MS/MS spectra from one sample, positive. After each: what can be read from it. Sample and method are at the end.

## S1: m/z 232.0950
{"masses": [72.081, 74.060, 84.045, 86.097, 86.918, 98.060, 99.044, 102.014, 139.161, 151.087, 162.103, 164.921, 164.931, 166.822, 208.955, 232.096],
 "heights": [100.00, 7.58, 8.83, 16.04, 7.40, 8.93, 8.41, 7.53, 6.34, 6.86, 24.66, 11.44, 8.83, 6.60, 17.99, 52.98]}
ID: Composition C11H15NNaO3+; not identified further. This ion alone may not settle the call. Estimated probability 0.95. Elutes at 1.2 min.
Peaks:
m/z 232.096 C11H15NNaO3+ precursor
m/z 99.044 C5H7O2+ (loss of C6H8NNaO)
m/z 98.060 C5H8NO+ (loss of C6H7NaO2)
m/z 86.097 C5H12N+ (loss of C6H3NaO3)
m/z 84.045 C4H6NO+ (loss of C7H9NaO2)
m/z 74.060 C3H8NO+ (loss of C8H7NaO2)
m/z 72.081 C4H10N+ (loss of C7H5NaO3)

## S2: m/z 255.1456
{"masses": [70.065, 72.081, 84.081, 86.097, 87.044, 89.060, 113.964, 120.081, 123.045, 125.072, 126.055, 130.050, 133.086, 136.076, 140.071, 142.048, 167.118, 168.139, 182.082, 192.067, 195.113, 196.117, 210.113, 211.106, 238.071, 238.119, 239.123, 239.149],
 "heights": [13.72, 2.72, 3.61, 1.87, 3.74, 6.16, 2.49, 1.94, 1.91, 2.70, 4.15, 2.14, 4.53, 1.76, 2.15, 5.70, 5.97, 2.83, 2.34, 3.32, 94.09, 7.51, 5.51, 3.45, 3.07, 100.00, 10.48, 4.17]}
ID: Composition C11H19N4O3+; not identified further. Estimated probability 0.96. Elutes at 0.5 min.
Peaks:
m/z 238.119 C11H16N3O3+ (loss of NH3)
m/z 195.113 C10H15N2O2+ (loss of CH4N2O)
m/z 167.118 C9H15N2O+ (loss of C2H4N2O2)
m/z 126.055 C6H8NO2+ (loss of C5H11N3O)
m/z 70.065 C4H8N+ (loss of C7H11N3O3)

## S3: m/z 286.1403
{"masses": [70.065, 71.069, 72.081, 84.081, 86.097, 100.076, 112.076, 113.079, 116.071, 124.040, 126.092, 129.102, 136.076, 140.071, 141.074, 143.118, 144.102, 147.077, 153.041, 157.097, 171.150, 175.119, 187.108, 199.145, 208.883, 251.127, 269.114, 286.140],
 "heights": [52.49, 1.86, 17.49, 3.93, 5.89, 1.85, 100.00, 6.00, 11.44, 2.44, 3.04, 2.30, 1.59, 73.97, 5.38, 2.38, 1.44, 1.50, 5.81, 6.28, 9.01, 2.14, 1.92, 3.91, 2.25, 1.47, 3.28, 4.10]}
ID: C12H20N3O5+; most likely C12H19N3O5 as [M+H]+. No structure assigned. Class: Carboxylic acids and derivatives. Estimated probability 0.96. Elutes at 0.4 min.
Peaks:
m/z 286.140 C12H20N3O5+ precursor
m/z 171.150 C9H19N2O+ (loss of C3HNO4)
m/z 157.097 C7H13N2O2+ (loss of C5H7NO3)
m/z 140.071 C7H10NO2+ (loss of C5H10N2O3)
m/z 116.071 C5H10NO2+ (loss of C7H10N2O3)
m/z 112.076 C6H10NO+ (loss of C6H10N2O4)
m/z 86.097 C5H12N+
m/z 72.081 C4H10N+
m/z 70.065 C4H8N+
Chance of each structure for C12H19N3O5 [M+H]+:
CC(=O)N1CCCC1C(=O)NC(CCC(N)=O)C(=O)O (in silico) (0.15)
other (0.85)

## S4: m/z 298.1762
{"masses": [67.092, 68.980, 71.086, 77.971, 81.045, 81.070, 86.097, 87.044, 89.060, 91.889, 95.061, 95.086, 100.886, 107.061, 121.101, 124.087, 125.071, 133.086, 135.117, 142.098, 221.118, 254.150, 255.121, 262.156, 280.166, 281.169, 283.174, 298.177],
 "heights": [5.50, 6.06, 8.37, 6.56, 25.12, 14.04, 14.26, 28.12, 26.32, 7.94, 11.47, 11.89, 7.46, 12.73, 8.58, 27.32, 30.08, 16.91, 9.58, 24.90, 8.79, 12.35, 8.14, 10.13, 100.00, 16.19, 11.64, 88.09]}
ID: C14H24N3O4+; most likely C14H23N3O4 as [M+H]+. No structure assigned. Estimated probability 0.89. Elutes at 0.7 min.
Peaks:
m/z 298.177 C14H24N3O4+ precursor
m/z 280.166 C14H22N3O3+ (loss of H2O)
m/z 262.156 C14H20N3O2+ (loss of 2 H2O)
m/z 254.150 C12H20N3O3+ (loss of C2H4O)
m/z 221.118 C13H17O3+ (loss of CH7N3O)
m/z 142.098 C6H12N3O+ (loss of C8H12O3)
m/z 135.117 C10H15+ (loss of C4H9N3O4)
m/z 125.071 C6H9N2O+ (loss of C8H15NO3)
m/z 124.087 C6H10N3+ (loss of C8H14O4)
m/z 121.101 C9H13+ (loss of C5H11N3O4)
m/z 107.061 C6H7N2+ (loss of C8H17NO4)
m/z 95.086 C7H11+
m/z 95.061 C5H7N2+
m/z 87.044 C4H7O2+
m/z 86.097 C5H12N+
m/z 81.070 C6H9+
m/z 81.045 C4H5N2+
m/z 71.086 C5H11+
Chance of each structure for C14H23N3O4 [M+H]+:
O=C(O)CCCCCCC(=O)NC(CO)Cc1cnc[nH]1 (in silico) (0.20)
other (0.80)

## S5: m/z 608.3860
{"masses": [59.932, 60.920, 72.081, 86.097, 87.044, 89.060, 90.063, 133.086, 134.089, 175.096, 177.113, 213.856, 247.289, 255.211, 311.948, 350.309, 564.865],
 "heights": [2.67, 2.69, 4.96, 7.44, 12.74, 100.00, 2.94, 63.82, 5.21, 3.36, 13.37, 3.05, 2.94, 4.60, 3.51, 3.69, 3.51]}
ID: Composition C26H58NO14+; not identified further. Estimated probability 0.99. Elutes at 2.8 min.
Peaks:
m/z 255.211 C19H27+
m/z 177.113 C8H17O4+
m/z 133.086 C6H13O3+
m/z 89.060 C4H9O2+
m/z 87.044 C4H7O2+

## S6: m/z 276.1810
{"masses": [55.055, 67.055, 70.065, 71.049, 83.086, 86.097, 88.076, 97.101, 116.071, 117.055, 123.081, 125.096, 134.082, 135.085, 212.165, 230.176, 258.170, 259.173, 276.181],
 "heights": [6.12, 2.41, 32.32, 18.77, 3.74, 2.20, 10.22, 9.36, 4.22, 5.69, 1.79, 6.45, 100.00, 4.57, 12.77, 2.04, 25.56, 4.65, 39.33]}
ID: C13H26NO5+; most likely C13H25NO5 as [M+H]+. No structure assigned. Estimated probability 0.99. Elutes at 2.3 min.
Peaks:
m/z 276.181 C13H26NO5+ precursor
m/z 258.170 C13H24NO4+ (loss of H2O)
m/z 212.165 C12H22NO2+ (loss of CH2O2 + H2O)
m/z 134.082 C5H12NO3+ (loss of C8H14O2)
m/z 125.096 C8H13O+ (loss of C5H13NO4)
m/z 117.055 C5H9O3+ (loss of C8H17NO2)
m/z 116.071 C5H10NO2+ (loss of C8H16O3)
m/z 97.101 C7H13+ (loss of C6H13NO5)
m/z 88.076 C4H10NO+ (loss of C9H16O4)
m/z 71.049 C4H7O+
m/z 70.065 C4H8N+
m/z 55.055 C4H7+

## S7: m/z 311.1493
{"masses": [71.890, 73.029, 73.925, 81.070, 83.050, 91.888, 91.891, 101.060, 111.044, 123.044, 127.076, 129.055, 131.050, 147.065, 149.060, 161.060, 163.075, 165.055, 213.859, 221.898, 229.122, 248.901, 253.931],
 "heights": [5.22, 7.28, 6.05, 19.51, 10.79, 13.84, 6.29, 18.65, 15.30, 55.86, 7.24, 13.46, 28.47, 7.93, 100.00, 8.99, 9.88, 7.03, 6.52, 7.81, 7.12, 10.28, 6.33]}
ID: C16H23O6+; most likely C16H22O6 as [M+H]+. No structure assigned. Estimated probability 0.94. Elutes at 2.8 min.
Peaks:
m/z 229.122 C15H17O2+ (loss of CH6O4)
m/z 165.055 C9H9O3+ (loss of C7H14O3)
m/z 163.075 C10H11O2+ (loss of C6H12O4)
m/z 161.060 C10H9O2+ (loss of C6H14O4)
m/z 149.060 C9H9O2+ (loss of C7H14O4)
m/z 147.065 C6H11O4+ (loss of C10H12O2)
m/z 131.050 C9H7O+ (loss of C7H16O5)
m/z 129.055 C6H9O3+ (loss of C10H14O3)
m/z 127.076 C7H11O2+ (loss of C9H12O4)
m/z 123.044 C7H7O2+ (loss of C9H16O4)
m/z 111.044 C6H7O2+
m/z 101.060 C5H9O2+
m/z 83.050 C5H7O+
m/z 81.070 C6H9+
m/z 73.029 C3H5O2+
Chance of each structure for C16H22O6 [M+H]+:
O=C(O)CCCCC(=O)CCC(O)Cc1ccc(O)c(O)c1 (in silico) (0.08)
O=C(O)CCCCC(=O)CCC1C=CC(=O)C1CCC(=O)O (0.03)
other (0.89)

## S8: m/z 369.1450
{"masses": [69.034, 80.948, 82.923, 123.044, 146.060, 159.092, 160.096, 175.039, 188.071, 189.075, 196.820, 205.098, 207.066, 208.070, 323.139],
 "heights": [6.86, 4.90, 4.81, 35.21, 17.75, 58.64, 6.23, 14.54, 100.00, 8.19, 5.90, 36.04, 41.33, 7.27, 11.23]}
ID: C20H21N2O5+; most likely C20H20N2O5 as [M+H]+. No structure assigned. Estimated probability 0.95. Elutes at 3.2 min.
Peaks:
m/z 323.139 C19H19N2O3+ (loss of CH2O2)
m/z 207.066 C11H11O4+ (loss of C9H10N2O)
m/z 205.098 C11H13N2O2+ (loss of C9H8O3)
m/z 188.071 C11H10NO2+ (loss of C9H11NO3)
m/z 175.039 C10H7O3+ (loss of C10H14N2O2)
m/z 159.092 C10H11N2+
m/z 146.060 C9H8NO+
m/z 123.044 C7H7O2+
m/z 69.034 C4H5O+
Chance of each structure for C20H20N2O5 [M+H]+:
O=C(CCc1ccc(O)c(O)c1)NC(Cc1c[nH]c2ccccc12)C(=O)O (in silico) (0.20)
other (0.80)

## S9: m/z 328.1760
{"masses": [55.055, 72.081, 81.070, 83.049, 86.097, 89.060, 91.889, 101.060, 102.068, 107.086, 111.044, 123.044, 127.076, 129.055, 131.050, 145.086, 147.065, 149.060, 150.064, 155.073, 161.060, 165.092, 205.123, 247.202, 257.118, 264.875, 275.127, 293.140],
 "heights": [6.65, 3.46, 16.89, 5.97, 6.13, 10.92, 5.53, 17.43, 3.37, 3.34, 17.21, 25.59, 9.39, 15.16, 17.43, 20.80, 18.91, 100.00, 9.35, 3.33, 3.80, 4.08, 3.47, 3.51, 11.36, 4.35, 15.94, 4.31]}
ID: C16H26NO6+; most likely C16H22O6 as [M+NH4]+. No structure assigned. Estimated probability 0.99. Elutes at 2.8 min.
Peaks:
m/z 293.140 C16H21O5+ (loss of H2O + NH3)
m/z 275.127 C16H19O4+ (loss of 2 H2O + NH3)
m/z 257.118 C16H17O3+ (loss of H9NO3)
m/z 165.092 C10H13O2+ (loss of C6H13NO4)
m/z 149.060 C9H9O2+ (loss of C7H17NO4)
m/z 147.065 C6H11O4+ (loss of C10H15NO2)
m/z 145.086 C7H13O3+ (loss of C9H13NO3)
m/z 131.050 C9H7O+ (loss of C7H19NO5)
m/z 129.055 C6H9O3+ (loss of C10H17NO3)
m/z 127.076 C7H11O2+
m/z 123.044 C7H7O2+
m/z 111.044 C6H7O2+
m/z 101.060 C5H9O2+
m/z 89.060 C4H9O2+
m/z 83.049 C5H7O+
m/z 81.070 C6H9+
m/z 55.055 C4H7+
Chance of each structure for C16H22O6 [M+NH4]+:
O=C(O)CCCCC(=O)CCC(O)Cc1ccc(O)c(O)c1 (in silico) (0.10)
other (0.90)

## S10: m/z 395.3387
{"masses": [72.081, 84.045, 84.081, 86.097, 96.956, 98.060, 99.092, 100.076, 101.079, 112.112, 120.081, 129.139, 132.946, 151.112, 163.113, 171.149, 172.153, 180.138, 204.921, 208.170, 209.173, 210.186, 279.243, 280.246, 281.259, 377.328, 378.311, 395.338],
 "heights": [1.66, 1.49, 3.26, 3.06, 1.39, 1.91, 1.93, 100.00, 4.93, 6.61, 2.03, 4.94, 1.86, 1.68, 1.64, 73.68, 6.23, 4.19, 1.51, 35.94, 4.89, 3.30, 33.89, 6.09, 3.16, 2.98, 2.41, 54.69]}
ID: C22H43N4O2+; most likely C22H42N4O2 as [M+H]+. No structure assigned. Estimated probability 0.82. Elutes at 2.9 min.
Peaks:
m/z 395.338 C22H43N4O2+ precursor
m/z 279.243 C17H31N2O+ (loss of C5H12N2O)
m/z 208.170 C13H22NO+ (loss of C9H21N3O)
m/z 180.138 C11H18NO+
m/z 171.149 C9H19N2O+
m/z 129.139 C7H17N2+
m/z 112.112 C7H14N+
m/z 100.076 C5H10NO+

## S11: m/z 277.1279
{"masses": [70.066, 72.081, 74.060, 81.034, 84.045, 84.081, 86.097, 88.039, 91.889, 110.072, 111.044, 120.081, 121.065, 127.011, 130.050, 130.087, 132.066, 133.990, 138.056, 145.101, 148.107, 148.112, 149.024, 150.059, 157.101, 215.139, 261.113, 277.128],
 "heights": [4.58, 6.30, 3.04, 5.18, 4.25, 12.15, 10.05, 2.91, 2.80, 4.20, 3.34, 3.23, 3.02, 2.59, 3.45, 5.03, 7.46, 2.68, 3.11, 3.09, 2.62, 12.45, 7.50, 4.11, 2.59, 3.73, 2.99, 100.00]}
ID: Composition C11H18N4NaO3+; not identified further. This ion alone may not settle the call. Estimated probability 0.93. Elutes at 0.5 min.
Peaks:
m/z 277.128 C11H18N4NaO3+ precursor
m/z 149.024 C8H5O3+ (loss of C3H13N4Na)
m/z 148.112 C10H14N+ (loss of CH4N3NaO3)
m/z 148.107 C5H14N3O2+ (loss of C6H4NNaO)
m/z 138.056 C7H8NO2+ (loss of C4H10N3NaO)
m/z 132.066 C5H10NO3+ (loss of C6H8N3Na)
m/z 130.087 C6H12NO2+ (loss of C5H6N3NaO)
m/z 130.050 C5H8NO3+ (loss of C6H10N3Na)
m/z 121.065 C8H9O+ (loss of C3H9N4NaO2)
m/z 120.081 C8H10N+ (loss of C3H8N3NaO3)
m/z 111.044 C6H7O2+ (loss of C5H11N4NaO)
m/z 110.072 C5H8N3+ (loss of C6H10NNaO3)
m/z 88.039 C3H6NO2+ (loss of C8H12N3NaO)
m/z 86.097 C5H12N+ (loss of C6H6N3NaO3)
m/z 84.081 C5H10N+ (loss of C6H8N3NaO3)
m/z 84.045 C4H6NO+ (loss of C7H12N3NaO2)
m/z 81.034 C5H5O+ (loss of C6H13N4NaO2)
m/z 74.060 C3H8NO+
m/z 72.081 C4H10N+
m/z 70.066 C4H8N+

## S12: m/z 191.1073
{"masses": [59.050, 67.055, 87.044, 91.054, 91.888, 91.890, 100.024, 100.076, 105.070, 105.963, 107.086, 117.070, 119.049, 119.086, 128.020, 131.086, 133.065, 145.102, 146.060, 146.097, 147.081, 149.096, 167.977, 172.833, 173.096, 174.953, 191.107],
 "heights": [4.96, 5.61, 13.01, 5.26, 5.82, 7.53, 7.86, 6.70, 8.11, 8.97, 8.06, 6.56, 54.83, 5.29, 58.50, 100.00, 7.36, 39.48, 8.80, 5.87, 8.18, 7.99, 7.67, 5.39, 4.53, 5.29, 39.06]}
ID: Composition C12H15O2+; not identified further. Possibly formed in the source. Estimated probability 0.99. Elutes at 2.5 min.
Peaks:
m/z 191.107 C12H15O2+ precursor
m/z 173.096 C12H13O+ (loss of H2O)
m/z 149.096 C10H13O+ (loss of C2H2O)
m/z 147.081 C10H11O+ (loss of C2H4O)
m/z 145.102 C11H13+ (loss of CH2O2)
m/z 133.065 C9H9O+ (loss of C3H6O)
m/z 131.086 C10H11+ (loss of C2H4O2)
m/z 119.086 C9H11+ (loss of C3H4O2)
m/z 119.049 C8H7O+ (loss of C4H8O)
m/z 117.070 C9H9+ (loss of C3H6O2)
m/z 107.086 C8H11+ (loss of C4H4O2)
m/z 105.070 C8H9+ (loss of C4H6O2)
m/z 91.054 C7H7+ (loss of C5H8O2)
m/z 87.044 C4H7O2+ (loss of C8H8)
m/z 67.055 C5H7+ (loss of C7H8O2)
m/z 59.050 C3H7O+ (loss of C9H8O)

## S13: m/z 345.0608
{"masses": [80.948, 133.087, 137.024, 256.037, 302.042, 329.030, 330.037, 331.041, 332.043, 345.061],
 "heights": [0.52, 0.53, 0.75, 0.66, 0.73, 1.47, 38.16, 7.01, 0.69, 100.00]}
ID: Composition C17H13O8+; not identified further. Class: Flavonoids. Estimated probability 0.99. Elutes at 4.0 min.
Peaks:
m/z 345.061 C17H13O8+ precursor
m/z 330.037 C16H10O8+•

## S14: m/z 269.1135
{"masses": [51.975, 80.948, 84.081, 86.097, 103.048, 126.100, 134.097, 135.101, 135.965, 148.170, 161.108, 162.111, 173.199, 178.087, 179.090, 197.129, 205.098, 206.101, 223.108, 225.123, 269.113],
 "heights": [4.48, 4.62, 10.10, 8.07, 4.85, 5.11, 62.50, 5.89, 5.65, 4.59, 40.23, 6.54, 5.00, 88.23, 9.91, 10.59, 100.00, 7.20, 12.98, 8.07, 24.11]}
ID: C12H17N2O5+; most likely C12H16N2O5 as [M+H]+. No structure assigned. Estimated probability 0.98. Elutes at 2.1 min.
Peaks:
m/z 269.113 C12H17N2O5+ precursor
m/z 225.123 C11H17N2O3+ (loss of CO2)
m/z 223.108 C11H15N2O3+ (loss of CH2O2)
m/z 205.098 C11H13N2O2+ (loss of CH2O2 + H2O)
m/z 197.129 C10H17N2O2+ (loss of C2O3)
m/z 178.087 C10H12NO2+ (loss of C2H5NO3)
m/z 161.108 C10H13N2+ (loss of C2H4O5)
m/z 134.097 C9H12N+ (loss of C3H5NO5)
m/z 86.097 C5H12N+ (loss of C7H5NO5)
m/z 84.081 C5H10N+ (loss of C7H7NO5)
Chance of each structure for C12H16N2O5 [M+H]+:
NC(CCCCn1c(C=O)ccc1C(=O)O)C(=O)O (in silico) (0.18)
other (0.82)

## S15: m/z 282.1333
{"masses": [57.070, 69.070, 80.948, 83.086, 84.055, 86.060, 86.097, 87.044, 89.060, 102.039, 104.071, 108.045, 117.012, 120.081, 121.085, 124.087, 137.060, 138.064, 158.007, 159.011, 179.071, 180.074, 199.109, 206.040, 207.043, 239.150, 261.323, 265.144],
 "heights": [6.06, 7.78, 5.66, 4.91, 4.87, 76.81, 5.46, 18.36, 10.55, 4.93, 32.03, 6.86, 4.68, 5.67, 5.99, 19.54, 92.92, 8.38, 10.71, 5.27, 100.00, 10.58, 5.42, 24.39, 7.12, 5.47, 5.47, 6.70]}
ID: C14H20NO5+; most likely C14H19NO5 as [M+H]+. No structure assigned. Estimated probability 0.95. Elutes at 2.4 min.
Peaks:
m/z 179.071 C10H11O3+ (loss of C4H9NO2)
m/z 137.060 C8H9O2+ (loss of C6H11NO3)
m/z 120.081 C8H10N+ (loss of C6H10O5)
m/z 108.045 C6H6NO+ (loss of C8H14O4)
m/z 104.071 C4H10NO2+ (loss of C10H10O3)
m/z 89.060 C4H9O2+ (loss of C10H11NO3)
m/z 87.044 C4H7O2+ (loss of C10H13NO3)
m/z 86.097 C5H12N+ (loss of C9H8O5)
m/z 86.060 C4H8NO+ (loss of C10H12O4)
m/z 83.086 C6H11+ (loss of C8H9NO5)
m/z 69.070 C5H9+
m/z 57.070 C4H9+
Chance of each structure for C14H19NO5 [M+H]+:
COc1cc(CCC(=O)NCCCC(=O)O)ccc1O (0.48)
other (0.52)

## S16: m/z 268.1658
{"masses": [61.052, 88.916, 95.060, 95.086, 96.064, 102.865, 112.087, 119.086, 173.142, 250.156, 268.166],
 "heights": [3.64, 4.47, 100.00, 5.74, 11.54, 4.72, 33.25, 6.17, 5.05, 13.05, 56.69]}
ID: C13H22N3O3+; most likely C13H21N3O3 as [M+H]+. No structure assigned. Estimated probability 0.98. Elutes at 1.2 min.
Peaks:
m/z 268.166 C13H22N3O3+ precursor
m/z 250.156 C13H20N3O2+ (loss of H2O)
m/z 119.086 C9H11+ (loss of C4H11N3O3)
m/z 112.087 C5H10N3+ (loss of C8H12O3)
m/z 95.086 C7H11+ (loss of C6H11N3O3)
m/z 95.060 C5H7N2+ (loss of C8H15NO3)
Chance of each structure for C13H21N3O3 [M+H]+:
O=C(O)CCCCCCC(=O)NCCc1cnc[nH]1 (in silico) (0.18)
other (0.82)

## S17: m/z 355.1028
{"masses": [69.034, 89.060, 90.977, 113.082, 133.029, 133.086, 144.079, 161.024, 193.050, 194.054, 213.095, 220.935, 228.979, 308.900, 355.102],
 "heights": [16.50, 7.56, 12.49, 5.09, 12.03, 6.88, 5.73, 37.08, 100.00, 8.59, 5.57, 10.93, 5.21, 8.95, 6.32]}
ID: Composition C16H19O9+; not identified further. Estimated probability 0.98. Elutes at 2.7 min.
Peaks:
m/z 355.102 C16H19O9+ precursor
m/z 193.050 C10H9O4+ (loss of C6H10O5)
m/z 161.024 C9H5O3+ (loss of C7H14O6)
m/z 133.086 C6H13O3+
m/z 133.029 C8H5O2+
m/z 89.060 C4H9O2+
m/z 69.034 C4H5O+

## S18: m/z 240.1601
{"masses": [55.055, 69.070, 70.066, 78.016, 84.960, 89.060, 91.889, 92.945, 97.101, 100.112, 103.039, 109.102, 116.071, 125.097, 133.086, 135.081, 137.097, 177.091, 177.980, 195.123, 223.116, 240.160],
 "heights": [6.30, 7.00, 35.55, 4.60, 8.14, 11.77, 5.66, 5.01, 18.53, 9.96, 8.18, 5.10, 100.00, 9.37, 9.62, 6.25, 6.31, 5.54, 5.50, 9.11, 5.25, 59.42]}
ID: Composition C13H22NO3+; not identified further. Estimated probability 1.00. Elutes at 2.7 min.
Peaks:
m/z 240.160 C13H22NO3+ precursor
m/z 177.091 C11H13O2+ (loss of C2H9NO)
m/z 137.097 C9H13O+ (loss of C4H9NO2)
m/z 135.081 C9H11O+ (loss of C4H11NO2)
m/z 125.097 C8H13O+ (loss of C5H9NO2)
m/z 116.071 C5H10NO2+ (loss of C8H12O)
m/z 109.102 C8H13+ (loss of C5H9NO3)
m/z 103.039 C4H7O3+ (loss of C9H15N)
m/z 100.112 C6H14N+ (loss of C7H8O3)
m/z 97.101 C7H13+ (loss of C6H9NO3)
m/z 70.066 C4H8N+ (loss of C9H14O3)
m/z 69.070 C5H9+ (loss of C8H13NO3)
m/z 55.055 C4H7+ (loss of C9H15NO3)

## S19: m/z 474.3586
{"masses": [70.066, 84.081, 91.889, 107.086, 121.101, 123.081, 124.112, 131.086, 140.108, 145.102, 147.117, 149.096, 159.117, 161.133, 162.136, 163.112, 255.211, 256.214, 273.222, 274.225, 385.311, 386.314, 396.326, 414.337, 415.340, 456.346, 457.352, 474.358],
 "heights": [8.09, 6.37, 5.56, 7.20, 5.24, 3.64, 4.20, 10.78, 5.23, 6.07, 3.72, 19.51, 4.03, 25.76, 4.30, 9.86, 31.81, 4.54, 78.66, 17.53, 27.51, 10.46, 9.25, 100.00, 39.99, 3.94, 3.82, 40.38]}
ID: Composition C29H48NO4+; not identified further. Estimated probability 1.00. Elutes at 4.0 min.
Peaks:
m/z 474.358 C29H48NO4+ precursor
m/z 414.337 C27H44NO2+ (loss of C2H4O2)
m/z 396.326 C27H42NO+ (loss of C2H6O3)
m/z 385.311 C26H41O2+ (loss of C3H7NO2)
m/z 273.222 C19H29O+
m/z 255.211 C19H27+
m/z 163.112 C11H15O+
m/z 161.133 C12H17+
m/z 159.117 C12H15+
m/z 149.096 C10H13O+
m/z 145.102 C11H13+
m/z 140.108 C8H14NO+
m/z 131.086 C10H11+
m/z 124.112 C8H14N+
m/z 121.101 C9H13+
m/z 107.086 C8H11+
m/z 84.081 C5H10N+
m/z 70.066 C4H8N+

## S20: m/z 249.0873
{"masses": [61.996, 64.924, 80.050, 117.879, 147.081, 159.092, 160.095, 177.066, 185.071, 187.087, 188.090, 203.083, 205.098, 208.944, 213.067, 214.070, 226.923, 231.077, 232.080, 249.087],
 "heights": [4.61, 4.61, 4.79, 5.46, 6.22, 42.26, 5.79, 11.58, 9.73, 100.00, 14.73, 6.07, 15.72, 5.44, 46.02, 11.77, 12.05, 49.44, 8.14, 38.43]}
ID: C12H13N2O4+; most likely C12H12N2O4 as [M+H]+. No structure assigned. Estimated probability 0.89. Elutes at 1.9 min.
Peaks:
m/z 249.087 C12H13N2O4+ precursor
m/z 231.077 C12H11N2O3+ (loss of H2O)
m/z 213.067 C12H9N2O2+ (loss of 2 H2O)
m/z 205.098 C11H13N2O2+ (loss of CO2)
m/z 203.083 C11H11N2O2+ (loss of CH2O2)
m/z 187.087 C11H11N2O+ (loss of CH2O3)
m/z 185.071 C11H9N2O+ (loss of CH2O2 + H2O)
m/z 177.066 C9H9N2O2+ (loss of C3H4O2)
m/z 159.092 C10H11N2+ (loss of C2H2O4)
m/z 147.081 C10H11O+ (loss of C2H2N2O3)
m/z 80.050 C5H6N+ (loss of C7H7NO4)

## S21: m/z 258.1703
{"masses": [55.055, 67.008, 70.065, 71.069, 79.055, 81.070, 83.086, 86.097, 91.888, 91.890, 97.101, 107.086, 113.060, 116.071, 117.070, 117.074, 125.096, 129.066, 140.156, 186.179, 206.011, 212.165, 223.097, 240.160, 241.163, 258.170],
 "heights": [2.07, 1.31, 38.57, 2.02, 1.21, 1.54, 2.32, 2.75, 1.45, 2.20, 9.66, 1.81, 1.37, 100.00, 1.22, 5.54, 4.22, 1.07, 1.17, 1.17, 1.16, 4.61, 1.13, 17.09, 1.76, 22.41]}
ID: Level 3: related to the [M+H]+ ion of 3-hydroxynonanoyl proline, CCCCCCC(O)CC(=O)N1CCCC1C(=O)O, with -CH2 (-14.0157 Da). Likely C13H23NO4, observed as [M+H]+. Reads as one CH2 fewer (demethylated form or lower homolog). The link is tentative. Elutes at 2.9 min.
Peaks:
m/z 258.170 C13H24NO4+ precursor
m/z 240.160 C13H22NO3+ (loss of H2O)
m/z 212.165 C12H22NO2+ (loss of CH2O2)
m/z 125.096 C8H13O+ (loss of C5H11NO3)
m/z 116.071 C5H10NO2+ (loss of C8H14O2)
m/z 107.086 C8H11+ (loss of C5H13NO4)
m/z 97.101 C7H13+ (loss of C6H11NO4)
m/z 83.086 C6H11+ (loss of C7H13NO4)
m/z 81.070 C6H9+ (loss of C7H15NO4)
m/z 79.055 C6H7+ (loss of C7H17NO4)
m/z 70.065 C4H8N+ (loss of C9H16O4)
m/z 55.055 C4H7+

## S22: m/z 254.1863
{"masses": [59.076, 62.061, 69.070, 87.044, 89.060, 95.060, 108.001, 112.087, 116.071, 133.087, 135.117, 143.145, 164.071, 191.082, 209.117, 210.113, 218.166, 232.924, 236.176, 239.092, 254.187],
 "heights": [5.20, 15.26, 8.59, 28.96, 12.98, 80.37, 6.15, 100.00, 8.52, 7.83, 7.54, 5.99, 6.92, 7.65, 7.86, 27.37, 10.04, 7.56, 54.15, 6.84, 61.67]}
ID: C13H24N3O2+; most likely C13H23N3O2 as [M+H]+. No structure assigned. Estimated probability 0.94. Elutes at 1.2 min.
Peaks:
m/z 254.187 C13H24N3O2+ precursor
m/z 236.176 C13H22N3O+ (loss of H2O)
m/z 218.166 C13H20N3+ (loss of 2 H2O)
m/z 135.117 C10H15+ (loss of C3H9N3O2)
m/z 116.071 C5H10NO2+ (loss of C8H14N2)
m/z 112.087 C5H10N3+ (loss of C8H14O2)
m/z 95.060 C5H7N2+ (loss of C8H17NO2)
m/z 87.044 C4H7O2+ (loss of C9H17N3)
m/z 69.070 C5H9+ (loss of C8H15N3O2)
m/z 62.061 C2H8NO+ (loss of C11H16N2O)

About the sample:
Organism or sample type: Homo sapiens
Mass spectrometer: Q Exactive
Preparation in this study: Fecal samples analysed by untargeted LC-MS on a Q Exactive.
Clinical group: inflammatory bowel disease
Material: feces
Study: IBD Stool Samples Metabolomics
Tags: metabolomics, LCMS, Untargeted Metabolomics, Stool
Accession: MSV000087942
